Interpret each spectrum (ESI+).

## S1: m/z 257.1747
193.1587 100 C13H21O+
221.1537 73 C14H21O2+
239.1640 28 C14H23O3+
97.0648 23 C6H9O+
175.1481 22 C13H19+
79.0544 22 C6H7+
95.0855 20 C7H11+
155.1066 20 C9H15O2+
119.0856 16 C9H11+
137.0961 15 C9H13O+
Annotation: The ion is C14H25O4+. RT = 367 s

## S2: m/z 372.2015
224.1647 100 C13H22NO2+
206.1540 48 C13H20NO+
337.1646 47 C18H25O6+
291.1592 29 C17H23O4+
319.1538 27 C18H23O5+
309.1699 22 C17H25O5+
355.1760 19 C18H27O7+
280.1547 16 C15H22NO4+
273.1490 16 C17H21O3+
295.1541 14 C16H23O5+
Annotation: The ion is C18H30NO7+. RT = 421 s

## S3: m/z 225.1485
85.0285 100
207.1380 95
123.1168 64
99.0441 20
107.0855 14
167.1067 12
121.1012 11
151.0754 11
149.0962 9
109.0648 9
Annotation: No confident match or formula. RT = 316 s

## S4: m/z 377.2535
291.1955 100 C18H27O3+
123.0805 48 C8H11O+
83.0493 39 C5H7O+
87.0442 36 C4H7O2+
109.0648 28 C7H9O+
273.1851 27 C18H25O2+
101.0598 26 C5H9O2+
99.0441 23 C5H7O2+
305.2113 22 C19H29O3+
149.0962 17 C10H13O+
Annotation: Ion C19H37O7+, likely [M+H]+ of C19H36O7; structure open. Class: Fatty Acyls. RT = 420 s

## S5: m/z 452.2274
417.1920 100 C23H29O7+
435.2056 59
371.1862 57 C22H27O5+
399.1777 54
389.2003 39
353.1759 38 C22H25O4+
357.1707 30 C21H25O5+
325.1807 23 C21H25O3+
381.1668 22
343.1919 21
Annotation: Ion C23H34NO8+, likely [M+NH4]+ of C23H30O8; structure open. RT = 417 s

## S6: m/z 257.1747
193.1587 100 C13H21O+
221.1537 78 C14H21O2+
239.1642 30 C14H23O3+
97.0648 24 C6H9O+
113.0597 18 C6H9O2+
85.1013 18 C6H13+
113.0960 17 C7H13O+
95.0855 13 C7H11+
125.0597 13 C7H9O2+
161.1325 13 C12H17+
Annotation: The ion is C14H25O4+. RT = 400 s

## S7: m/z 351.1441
351.1443 100 precursor
333.1342 72 C18H21O6+
287.1281 60 C17H19O4+
315.1594 54
305.1389 53 C17H21O5+
333.1713 50
259.1332 48 C16H19O3+
315.1226 42 C18H19O5+
241.1223 42 C16H17O2+
269.1536 40
Annotation: The ion is C18H23O7+. RT = 317 s

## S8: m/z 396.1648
361.1281 100 C19H21O7+
379.1390 92 C19H23O8+
361.1660 68
333.1338 60 C18H21O6+
315.1227 56 C18H19O5+
343.1547 53
379.1773 49
315.1595 40
343.1174 39 C19H19O6+
396.1649 31 precursor
Annotation: The ion is C19H26NO8+. RT = 289 s

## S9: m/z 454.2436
419.2077 100 C23H31O7+
401.1965 93 C23H29O6+
419.1677 92
355.1912 70 C22H27O4+
373.2020 69 C22H29O5+
391.1725 68
373.1639 67 C21H25O6+
437.1723 59
401.1575 49
383.1859 48 C23H27O5+
Annotation: Ion C23H36NO8+, likely [M+NH4]+ of C23H32O8; structure open. RT = 413 s

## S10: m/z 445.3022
86.0966 100 C5H12N+
173.1286 87 C8H17N2O2+
245.1862 64 C12H25N2O3+
201.1235 45 C9H17N2O3+
101.0710 9 C4H9N2O+
314.2076 7 C15H28N3O4+
128.1071 5 C7H14NO+
199.1805 4 C11H23N2O+
132.1019 4
410.1466 4
Annotation: Ion C21H41N4O6+, likely [M+H]+ of C21H40N4O6; structure open. RT = 328 s

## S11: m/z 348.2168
348.2176 100 precursor
316.1909 38 C19H26NO3+
89.0584 11
133.0859 6
313.1285 6
295.1174 5
267.1222 5
249.1122 4 C14H17O4+
124.1121 4 C8H14N+
330.1725 3
Annotation: The ion is C20H30NO4+. RT = 293 s

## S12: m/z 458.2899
458.2902 100 precursor
315.1592 29 C19H23O4+
297.1487 26 C19H21O3+
269.1537 25 C18H21O2+
145.1012 20 C11H13+
251.1434 18 C18H19O+
95.0855 17 C7H11+
333.1697 17 C19H25O5+
157.1013 16 C12H13+
161.0962 13 C11H13O+
Annotation: The ion is C27H40NO5+. RT = 422 s

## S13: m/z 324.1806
307.1542 100 C17H23O5+
261.1487 96 C16H21O3+
121.1012 26 C9H13+
289.1437 12 C17H21O4+
151.0391 12 C8H7O3+
243.1380 11 C16H19O2+
109.1012 10 C8H13+
324.1791 10 precursor
215.1431 8 C15H19O+
217.1587 6 C15H21O+
Annotation: Ion C17H26NO5+, likely [M+NH4]+ of C17H22O5; structure open. RT = 419 s

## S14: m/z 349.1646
349.1643 100 precursor
331.1542 75 C19H23O5+
285.1489 52 C18H21O3+
303.1595 42 C18H23O4+
313.1438 40 C19H21O4+
331.1909 40
313.1803 33
243.1379 32 C16H19O2+
257.1531 31 C17H21O2+
157.1012 28 C12H13+
Annotation: The ion is C19H25O6+. RT = 392 s

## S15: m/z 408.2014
223.0966 100 C12H15O4+
144.0445 52
373.1645 33 C21H25O6+
135.0805 30 C9H11O+
391.1745 30 C21H27O7+
209.1167 20 C12H17O3+
345.1700 17 C20H25O5+
327.1591 16 C20H23O4+
355.1538 14 C21H23O5+
373.2024 14
Annotation: The ion is C21H30NO7+. RT = 412 s

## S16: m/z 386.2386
103.0390 100 C4H7O3+
351.1445 24
87.0442 19 C4H7O2+
333.1338 18
89.0598 16 C4H9O2+
305.1388 14
133.0860 14 C6H13O3+
147.0652 13 C6H11O4+
369.1552 10
235.1169 10
Annotation: Ion C16H36NO9+, likely [M+NH4]+ of C16H32O9; structure open. RT = 264 s

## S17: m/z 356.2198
104.1070 100 C5H14NO+
356.2197 17 precursor
184.0733 11 C5H15NO4P+
321.1335 11
86.0965 9 C5H12N+
339.1441 7
124.9998 6 C2H6O4P+
321.1700 5
275.1282 5
303.1229 4
Annotation: The ion is C15H35NO6P+. Class: Glycerophospholipids. RT = 341 s.
Possible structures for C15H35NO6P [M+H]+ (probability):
  0.39 CCCCCCCOCC(O)COP(=O)(O)OCC[N+](C)(C)C
  0.61 something else

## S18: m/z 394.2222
209.1172 100 C12H17O3+
135.0804 48 C9H11O+
377.1588 13
359.1483 10
359.1861 7 C21H27O5+
331.1537 7 C19H23O5+
377.1973 6
313.1430 6 C19H21O4+
341.1751 5 C21H25O4+
313.1800 4 C20H25O3+
Annotation: [M+NH4]+ of C21H28O6: Bisphenol A bis(2,3-dihydroxypropyl) ether, CC(C)(c1ccc(OCC(O)CO)cc1)c1ccc(OCC(O)CO)cc1, or an isomer much like it. Class: Benzene and substituted derivatives. RT = 405 s.
Possible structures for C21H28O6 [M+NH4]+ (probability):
  0.45 Bisphenol A bis(2,3-dihydroxypropyl) ether, CC(C)(c1ccc(OCC(O)CO)cc1)c1ccc(OCC(O)CO)cc1
  0.55 something else

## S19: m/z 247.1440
202.1226 100 C13H16NO+
247.1445 68 precursor
230.1176 32 C14H16NO2+
174.0915 15 C11H12NO+
174.1276 12 C12H16N+
212.1070 9 C14H14NO+
124.0869 6
147.0553 5 C8H7N2O+
200.0942 4
176.1071 4
Annotation: The ion is C14H19N2O2+. RT = 305 s

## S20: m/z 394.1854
89.0598 100 C4H9O2+
133.0859 54 C6H13O3+
377.1593 16 C20H25O7+
90.0631 14
359.1488 14 C20H23O6+
99.0805 13 C6H11O+
87.0442 13 C4H7O2+
134.0892 12
177.1122 10 C8H17O4+
331.1539 7 C19H23O5+
Annotation: The ion is C20H28NO7+. RT = 351 s

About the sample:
Source given for the study: environmental samples
MS platform: Q Exactive
Study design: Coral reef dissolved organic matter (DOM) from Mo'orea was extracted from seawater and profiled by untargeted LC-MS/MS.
Method: Q Exactive LC-MS/MS, PPL extract
Material: seawater DOM (PPL extract)
Setting: coral reef, Mo'orea
Project: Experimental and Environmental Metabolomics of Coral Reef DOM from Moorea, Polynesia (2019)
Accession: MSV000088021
